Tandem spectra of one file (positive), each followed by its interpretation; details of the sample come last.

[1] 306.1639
strong (>30%): 86.0969 [C5H12N+] 102.0553 [C4H8NO2+] 129.0658 [C5H9N2O2+] 132.1019 [C6H14NO2+] 147.0763 [C5H11N2O3+] 175.0712 [C6H11N2O4+] 187.0962 [C9H15O4+] 219.1372
medium (5-30%): 84.0449 [C4H6NO+] 127.0393 [C6H7O3+] 130.0876 173.1310 188.1026 288.1595
What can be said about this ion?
C12H24N3O6+; most likely C12H23N3O6 as [M+H]+. No structure assigned. Eluted at 0.7 min.
Chance of each structure for C12H23N3O6 [M+H]+: Ser-Ser-Leu, CC(C)CC(NC(=O)C(CO)NC(=O)C(N)CO)C(=O)O (14%); Ser-Ser-Ile, CCC(C)C(NC(=O)C(CO)NC(=O)C(N)CO)C(=O)O (7%); other (79%)

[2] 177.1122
strong (>30%): 97.0651 [C6H9O+ (loss of C2H8O3)] 141.0908 [C8H13O2+ (loss of 2 H2O)]
medium (5-30%): 81.0704 [C6H9+ (loss of C2H8O4)] 95.0859 [C7H11+ (loss of CH6O4)] 98.0683 119.0492 123.0804 [C8H11O+ (loss of 3 H2O)] 128.9506 142.0942 146.9611
weak (<5%): 89.0601 91.0545 [C7H7+ (loss of CH10O4)] 135.9452 153.9556
Annotation?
C8H17O4+; most likely C8H16O4 as [M+H]+. No structure assigned. Eluted at 0.7 min.
Chance of each structure for C8H16O4 [M+H]+: CC(O)C1(O)CCC(O)OC1C (in silico) (18%); 2,3-Dihydropyrenophorolic acid, CC(O)CCC(O)CCC(=O)O (4%); other (78%)

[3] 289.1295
strong (>30%): 171.1014 230.0809 [C13H12NO3+ (loss of CH5N3)] 289.1287 [precursor]
medium (5-30%): 81.0704 [C6H9+] 86.0969 [C5H12N+] 123.0441 [C7H7O2+] 135.0440 [C8H7O2+] 139.0389 [C7H7O3+] 151.0391 [C8H7O3+] 176.1183 [C10H14N3+] 212.0703 [C13H10NO2+ (loss of CH7N3O)] 231.0843 257.1104 271.1188 [C14H15N4O2+ (loss of H2O)]
Which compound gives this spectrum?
C14H17N4O3+; most likely C14H16N4O3 as [M+H]+. No structure assigned. Eluted at 0.7 min.

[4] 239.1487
strong (>30%): 89.0601 [C4H9O2+] 133.0859 195.1225 [C8H19O5+ (loss of C2H4O)]
medium (5-30%): 151.0963 [C6H15O4+ (loss of C4H8O2)] 177.1119 [C8H17O4+ (loss of C2H6O2)] 239.1486 [precursor]
weak (<5%): 90.0634 107.0705 134.0891
Annotation?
Composition C10H23O6+; not identified further. Possibly formed in the source. Eluted at 0.8 min.

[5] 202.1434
strong (>30%): 86.0605 [C4H8NO+] 86.0969 [C5H12N+] 87.0445 [C4H7O2+] 99.0444 [C5H7O2+] 111.0442 [C6H7O2+ (loss of C4H13NO)] 184.0967 184.1329 [C10H18NO2+ (loss of H2O)] 202.1465
medium (5-30%): 98.0604 [C5H8NO+] 101.0600 [C5H9O2+] 109.0650 [C7H9O+ (loss of C3H11NO2)] 125.0597 [C7H9O2+ (loss of C3H11NO)] 129.0547 [C6H9O3+ (loss of C4H11N)] 167.0700
Best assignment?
C10H20NO3+; most likely C10H19NO3 as [M+H]+. No structure assigned. Eluted at 0.8 min.

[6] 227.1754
strong (>30%): 84.0449 [C4H6NO+] 118.0864 [C5H12NO2+] 167.0700 183.1128 [C9H15N2O2+ (loss of C3H8)] 227.1751 [precursor]
medium (5-30%): 86.0969 [C5H12N+] 96.0812 [C6H10N+] 114.0915 [C6H12NO+] 116.0707 [C5H10NO2+] 151.0773 155.1179 [C8H15N2O+ (loss of C4H8O)] 169.0857 183.0131 209.1649 [C12H21N2O+ (loss of H2O)]
Best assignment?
Composition C12H23N2O2+; not identified further. Eluted at 0.9 min.

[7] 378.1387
strong (>30%): 140.0466 [C7H8O3+•] 155.0701 [C8H11O3+] 199.0600 [C9H11O5+]
medium (5-30%): 85.0289 [C4H5O2+] 95.0504 118.0877 123.0441 [C7H7O2+] 140.0698 141.0519 181.0494 [C9H9O4+] 200.0634 261.1306
weak (<5%): 156.0763 180.0889
What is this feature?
Glucosyringic acid, COc1cc(C(=O)O)cc(OC)c1OC1OC(CO)C(O)C(O)C1O or a close isomer (C15H20O10, [M+NH4]+). Eluted at 1.0 min.
Chance of each structure for C15H20O10 [M+NH4]+: Glucosyringic acid, COc1cc(C(=O)O)cc(OC)c1OC1OC(CO)C(O)C(O)C1O (40%); Benzoic acid + 1O, 2MeO, O-Hex, COc1cc(C(=O)OC2OC(CO)C(O)C(O)C2O)cc(OC)c1O (12%); other (48%)

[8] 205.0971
strong (>30%): 146.0599 [C9H8NO+ (loss of C2H5NO)] 188.0704 [C11H10NO2+ (loss of NH3)]
medium (5-30%): 118.0653 [C8H8N+ (loss of C3H5NO2)] 144.0807 [C10H10N+ (loss of CH3NO2)] 147.0634 159.0916 [C10H11N2+ (loss of CH2O2)] 189.0738
weak (<5%): 132.0808 [C9H10N+ (loss of C2H3NO2)] 143.0338 170.0598 [C11H8NO+ (loss of H2O + NH3)]
Identity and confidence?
Putatively Tryptophan (C11H12N2O2, [M+H]+): NC(Cc1c[nH]c2ccccc12)C(=O)O The isomer O=C(O)CNCc1c[nH]c2ccccc12 fits about as well. Eluted at 1.1 min.

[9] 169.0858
strong (>30%): 81.0704 [C6H9+ (loss of C3H4O3)] 95.0859 [C7H11+ (loss of C2H2O3)] 105.0702 [C8H9+ (loss of CH2O2 + H2O)] 109.0651 [C7H9O+ (loss of C2H4O2)] 111.0443 [C6H7O2+ (loss of C3H6O)] 123.0805 [C8H11O+ (loss of CH2O2)] 125.0598 [C7H9O2+ (loss of C2H4O)] 133.0648 [C9H9O+ (loss of 2 H2O)] 141.0546 [C7H9O3+ (loss of C2H4)] 151.0753 [C9H11O2+ (loss of H2O)] 169.0858 [precursor]
medium (5-30%): 79.0548 [C6H7+ (loss of C3H6O3)] 95.0495 [C6H7O+ (loss of C3H6O2)] 107.0858 [C8H11+ (loss of CH2O3)]
Identity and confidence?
C9H13O3+; most likely C9H12O3 as [M+H]+. No structure assigned. Eluted at 1.1 min.

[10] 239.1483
strong (>30%): 89.0602 [C4H9O2+] 133.0860 195.1225 [C8H19O5+ (loss of C2H4O)]
medium (5-30%): 99.0446 [C5H7O2+] 151.0969 [C6H15O4+ (loss of C4H8O2)] 177.1121 [C8H17O4+ (loss of C2H6O2)] 179.0703 181.0853 194.9437 217.9597 221.0836 239.1519 [precursor]
weak (<5%): 90.0644 95.0505
Annotation?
Composition C10H23O6+; not identified further. Possibly formed in the source. Eluted at 1.3 min.

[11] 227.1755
strong (>30%): 100.1124 [C6H14N+] 227.1751 [precursor]
medium (5-30%): 101.1157 123.0805 [C8H11O+] 165.0909 209.1647 [C12H21N2O+ (loss of H2O)]
weak (<5%): 83.0860 85.0652 116.0707 210.1679
What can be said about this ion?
Composition C12H23N2O2+; not identified further. Eluted at 1.3 min.

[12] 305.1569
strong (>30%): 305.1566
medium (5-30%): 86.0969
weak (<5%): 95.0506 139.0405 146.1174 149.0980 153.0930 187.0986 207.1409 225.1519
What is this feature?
No annotation. Eluted at 1.4 min.

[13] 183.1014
strong (>30%): 93.0703 [C7H9+ (loss of C3H6O3)] 95.0859 [C7H11+ (loss of C3H4O3)] 97.0652 [C6H9O+ (loss of C4H6O2)] 99.0444 [C5H7O2+ (loss of C5H8O)] 113.9639 123.0805 [C8H11O+ (loss of C2H4O2)] 125.0598 [C7H9O2+ (loss of C3H6O)] 131.9743 137.0960 [C9H13O+ (loss of CH2O2)] 155.1065 [C9H15O2+ (loss of CO)] 165.0909 [C10H13O2+ (loss of H2O)] 183.1012 [precursor]
medium (5-30%): 119.0857 [C9H11+ (loss of CH2O2 + H2O)] 147.0803 [C10H11O+ (loss of 2 H2O)]
Best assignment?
Composition C10H15O3+; not identified further. Eluted at 1.4 min.

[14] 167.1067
strong (>30%): 84.9602 85.0653 [C5H9O+ (loss of C5H6O)] 107.0858 [C8H11+ (loss of C2H4O2)] 109.0651 [C7H9O+ (loss of C3H6O)] 123.0805 [C8H11O+ (loss of C2H4O)] 141.0546 167.1065 [precursor]
medium (5-30%): 79.0548 [C6H7+ (loss of C4H8O2)] 81.0704 [C6H9+ (loss of C4H6O2)] 95.0859 [C7H11+ (loss of C3H4O2)] 116.9664 121.1013 [C9H13+ (loss of CH2O2)] 125.0962 [C8H13O+ (loss of C2H2O)] 149.0961 [C10H13O+ (loss of H2O)]
What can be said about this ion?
C10H15O2+; most likely C10H14O2 as [M+H]+. No structure assigned. Eluted at 1.4 min.

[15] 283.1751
strong (>30%): 89.0602 [C4H9O2+ (piece *CCOCCO)] 133.0860
medium (5-30%): 177.1120 [C8H17O4+ (piece *CCOCCOCCOCCO)] 239.1487 [C10H23O6+ (loss of C2H4O)] 283.1759 [precursor]
weak (<5%): 90.0635 134.0892
What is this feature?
Putatively Hexaethylene glycol (C12H26O7, [M+H]+): OCCOCCOCCOCCOCCOCCO. Eluted at 1.4 min.

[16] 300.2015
strong (>30%): 89.0602 [C4H9O2+ (piece *CCOCCO)] 133.0859 283.1747 [C12H27O7+ (loss of NH3)]
medium (5-30%): 90.0635 134.0892 177.1120 284.1782
weak (<5%): 195.1225 [C8H19O5+ (piece *OCCOCCOCCOCCO)] 239.1486
Which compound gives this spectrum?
Best structure, with high confidence: Hexaethylene glycol, OCCOCCOCCOCCOCCOCCO (C12H26O7, [M+NH4]+). Eluted at 1.5 min.
Chance of each structure for C12H26O7 [M+NH4]+: Hexaethylene glycol, OCCOCCOCCOCCOCCOCCO (94%); other (6%)

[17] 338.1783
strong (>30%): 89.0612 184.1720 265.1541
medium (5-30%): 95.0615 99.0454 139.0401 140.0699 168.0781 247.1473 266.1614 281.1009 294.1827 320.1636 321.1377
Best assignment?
No confident match or formula. Eluted at 1.5 min.

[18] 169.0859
strong (>30%): 95.0859 [C7H11+ (loss of C2H2O3)] 123.0806 [C8H11O+ (loss of CH2O2)] 141.0546 [C7H9O3+ (loss of C2H4)] 141.0909 [C8H13O2+ (loss of CO)] 169.0858 [precursor]
medium (5-30%): 79.0548 [C6H7+ (loss of C3H6O3)] 81.0704 [C6H9+ (loss of C3H4O3)] 105.0702 [C8H9+ (loss of CH2O2 + H2O)] 109.0287 [C6H5O2+ (loss of C3H8O)] 109.0650 [C7H9O+ (loss of C2H4O2)] 111.0443 [C6H7O2+ (loss of C3H6O)] 124.0841 125.0598 [C7H9O2+ (loss of C2H4O)] 151.0753 [C9H11O2+ (loss of H2O)]
Best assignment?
Composition C9H13O3+; not identified further. Eluted at 1.5 min.

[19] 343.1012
strong (>30%): 181.0494 [C9H9O4+]
medium (5-30%): 81.0341 [C5H5O+] 85.0288 [C4H5O2+] 87.0446 [C4H7O2+] 89.0602 [C4H9O2+] 123.0441 [C7H7O2+] 133.0860 155.0722 163.0412 165.0568 182.0555 193.0494 [C10H9O4+] 283.1749 325.0920 [C15H17O8+ (loss of H2O)]
Annotation?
Composition C15H19O9+; not identified further. Eluted at 1.6 min.

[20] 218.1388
strong (>30%): 144.0808 183.1015 [C10H15O3+ (loss of H2O + NH3)]
medium (5-30%): 99.0444 [C5H7O2+] 123.0806 [C8H11O+ (loss of C2H9NO3)] 127.0754 [C7H11O2+ (loss of C3H9NO2)] 137.0961 [C9H13O+ (loss of CH7NO3)] 145.0841 155.1066 [C9H15O2+ (loss of CH5NO2)] 165.0910 [C10H13O2+ (loss of 2 H2O + NH3)] 172.1332 [C9H18NO2+ (loss of CH2O2)] 184.1050 194.9437
weak (<5%): 95.0860 [C7H11+] 141.0911 [C8H13O2+ (loss of C2H7NO2)]
Which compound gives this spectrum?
Composition C10H20NO4+; not identified further. Eluted at 1.6 min.

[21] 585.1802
strong (>30%): 123.0442 [C7H7O2+] 139.0389 [C7H7O3+] 291.0858 [C15H15O6+]
medium (5-30%): 85.0298 124.0488 140.0442 147.0442 [C9H7O2+] 151.0408 163.0413 165.0547 [C9H9O3+] 235.0626 271.0852 292.0948
weak (<5%): 207.0671
What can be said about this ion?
Composition C26H33O15+; not identified further. Eluted at 1.6 min.

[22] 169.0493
strong (>30%): 109.0287 [C6H5O2+ (loss of C2H4O2)] 141.0545 [C7H9O3+ (loss of CO)] 169.0493 [precursor]
medium (5-30%): 79.0548 [C6H7+ (loss of C2H2O4)] 81.0340 [C5H5O+ (loss of C3H4O3)] 81.0704 [C6H9+ (loss of C2O4)] 95.0859 109.0650 111.0443 [C6H7O2+ (loss of C2H2O2)] 123.0805 126.0312 [C6H6O3+•] 142.0579 151.0751 155.0338 [C7H7O4+ (loss of CH2)]
Identity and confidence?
Composition C8H9O4+; not identified further. Eluted at 1.6 min.

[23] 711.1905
strong (>30%): 123.0442 [C7H7O2+] 127.0390 [C6H7O3+] 139.0389 [C7H7O3+] 163.0389 [C9H7O3+] 247.0599 [C13H11O5+] 291.0858 [C15H15O6+]
medium (5-30%): 135.0439 [C8H7O2+] 271.0594 [C15H11O5+] 275.0545 [C14H11O6+] 287.0546 [C15H11O6+] 289.0699 [C15H13O6+] 301.0703 [C16H13O6+] 409.0912 [C22H17O8+] 427.1019 [C22H19O9+]
Which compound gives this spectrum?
C35H35O16+; most likely C35H34O16 as [M+H]+. No structure assigned. Eluted at 1.7 min.
Chance of each structure for C35H34O16 [M+H]+: Oc1cc(O)c2c(c1)OC(c1ccc(O)c(O)c1)C(OC1OCC(O)C(O)C1O)C2c1c(O)cc(O)c2c1OC(c1ccc(O)c(O)c1)C(O)C2 (in silico) (16%); Oc1cc(O)c2c(c1)OC(c1ccc(O)c(O)c1)C(O)C2c1c(OC2OCC(O)C(O)C2O)cc(O)c2c1OC(c1ccc(O)c(O)c1)C(O)C2 (6%); other (78%)

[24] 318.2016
strong (>30%): 116.0708 [C5H10NO2+] 200.1029 [C8H14N3O3+]
medium (5-30%): 85.0402 [C3H5N2O+] 102.0917 [C5H12NO+] 113.0711 [C5H9N2O+] 137.0709 [C7H9N2O+] 139.0389 [C7H7O3+] 159.0763 [C6H11N2O3+] 182.0924 201.1064 261.1306 282.1808 [C14H24N3O3+ (loss of 2 H2O)] 300.1912 [C14H26N3O4+ (loss of H2O)] 318.2010 [precursor]
Best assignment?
Ion formula probably C14H28N3O5+. Eluted at 1.7 min.

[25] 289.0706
strong (>30%): 123.0440 [C7H7O2+] 139.0387 [C7H7O3+]
medium (5-30%): 147.0438 [C9H7O2+] 165.0544 [C9H9O3+] 207.0648 [C11H11O4+ (loss of C4H2O2)]
weak (<5%): 151.0387 161.0594 [C10H9O2+] 163.0387
Identity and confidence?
Composition C15H13O6+; not identified further. Eluted at 1.7 min.

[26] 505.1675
strong (>30%): 203.0524 [C6H12NaO6+] 505.1673 [precursor]
medium (5-30%): 89.0603 133.0862 137.0596 [C8H9O2+] 185.0808 204.0591 325.1038 [C17H18NaO5+] 327.2011
weak (<5%): 139.0409 181.0522
What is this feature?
C23H30O11, [M+Na]+: Hovetrichoside A or an isomer (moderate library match). COc1cc(C(CO)C(OC2OC(CO)C(O)C(O)C2O)c2ccc(O)c(OC)c2)ccc1O. Eluted at 1.7 min.

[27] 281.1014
strong (>30%): 81.0331 [C5H5O+] 221.0806 [C12H13O4+ (loss of C2H4O2)] 263.0911 [C14H15O5+ (loss of H2O)] 281.1011 [precursor]
medium (5-30%): 89.0592 [C4H9O2+] 146.1175 191.0701 [C11H11O3+ (loss of C3H6O3)] 204.0779 [C12H12O3+•] 206.0570 [C11H10O4+•] 209.0805 [C11H13O4+ (loss of C3H4O2)] 220.0727 [C12H12O4+•] 223.0937 235.0962 [C13H15O4+ (loss of CH2O2)] 264.0947
Which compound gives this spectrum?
Composition C14H17O6+; not identified further. Eluted at 1.8 min.

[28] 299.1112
strong (>30%): 89.0602 [C4H9O2+] 133.0859 192.0780 [C11H12O3+•] 194.0573 [C10H10O4+•] 197.0806 [C10H13O4+] 209.0805 [C11H13O4+ (loss of C3H6O3)] 251.0912 [C13H15O5+ (loss of CH4O2)] 263.0911 [C14H15O5+ (loss of 2 H2O)] 283.1749 299.1149 [precursor]
medium (5-30%): 81.0340 [C5H5O+] 182.0573 [C9H10O4+•] 223.0962 [C12H15O4+ (loss of C2H4O3)] 235.0963 [C13H15O4+ (loss of CH2O2 + H2O)]
What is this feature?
Composition C14H19O7+; not identified further. Eluted at 1.8 min.

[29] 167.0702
strong (>30%): 167.0701 [precursor]
medium (5-30%): 79.0548 [C6H7+ (loss of C3H4O3)] 81.0704 [C6H9+ (loss of C3H2O3)] 84.9602 95.0859 [C7H11+ (loss of C2O3)] 107.0858 109.0651 [C7H9O+ (loss of C2H2O2)] 111.0443 [C6H7O2+ (loss of C3H4O)] 121.1013 123.0442 [C7H7O2+ (loss of C2H4O)] 123.0805 [C8H11O+ (loss of CO2)] 125.0598 [C7H9O2+ (loss of C2H2O)] 141.0545 [C7H9O3+ (loss of C2H2)] 141.0908
What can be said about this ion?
Composition C9H11O3+; not identified further. Eluted at 1.8 min.

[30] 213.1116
strong (>30%): 107.0494 [C7H7O+] 163.0752 [C10H11O2+ (loss of CH6O2)] 167.0702 [C9H11O3+ (loss of C2H6O)]
medium (5-30%): 81.0705 [C6H9+] 99.0444 [C5H7O2+] 127.1118 [C8H15O+ (loss of C3H2O3)] 130.1226 135.0804 [C9H11O+ (loss of C2H6O3)] 155.1064 [C9H15O2+ (loss of C2H2O2)] 168.0734 195.1013 [C11H15O3+ (loss of H2O)] 213.1117 [precursor]
weak (<5%): 109.0663 164.0786
What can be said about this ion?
Composition C11H17O4+; not identified further. Eluted at 1.8 min.

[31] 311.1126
strong (>30%): 197.0807 [C10H13O4+] 221.0806 [C12H13O4+ (loss of C3H6O3)] 236.0676 [C12H12O5+•] 251.0910 [C13H15O5+ (loss of C2H4O2)]
medium (5-30%): 101.0601 [C5H9O2+] 103.0394 [C4H7O3+] 192.0779 [C11H12O3+•] 206.0571 [C11H10O4+•] 209.0806 [C11H13O4+] 222.0843 223.0965 [C12H15O4+ (loss of C3H4O3)] 247.1001 275.0963 311.1151 [precursor]
Identity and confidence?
Composition C15H19O7+; not identified further. Eluted at 1.8 min.

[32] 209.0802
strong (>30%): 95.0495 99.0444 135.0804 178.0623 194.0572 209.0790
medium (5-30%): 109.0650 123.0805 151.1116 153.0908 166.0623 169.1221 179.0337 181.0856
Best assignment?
Unassigned. Eluted at 1.9 min.

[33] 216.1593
strong (>30%): 86.0605 [C4H8NO+] 198.1487 [C11H20NO2+ (loss of H2O)] 216.1592 [precursor]
medium (5-30%): 87.0445 [C4H7O2+] 95.0859 [C7H11+] 98.0604 [C5H8NO+] 130.1226 [C7H16NO+ (loss of C4H6O2)] 181.0851 199.1520
weak (<5%): 144.0808 155.0701
Annotation?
Composition C11H22NO3+; not identified further. Eluted at 1.9 min.

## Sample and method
Listed for the study as a whole: Homo sapiens, environmental samples
Instrument: Orbitrap (Q-Exactive)
Preparation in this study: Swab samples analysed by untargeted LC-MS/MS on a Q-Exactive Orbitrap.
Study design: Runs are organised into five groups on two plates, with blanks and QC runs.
Material: swab
Accession: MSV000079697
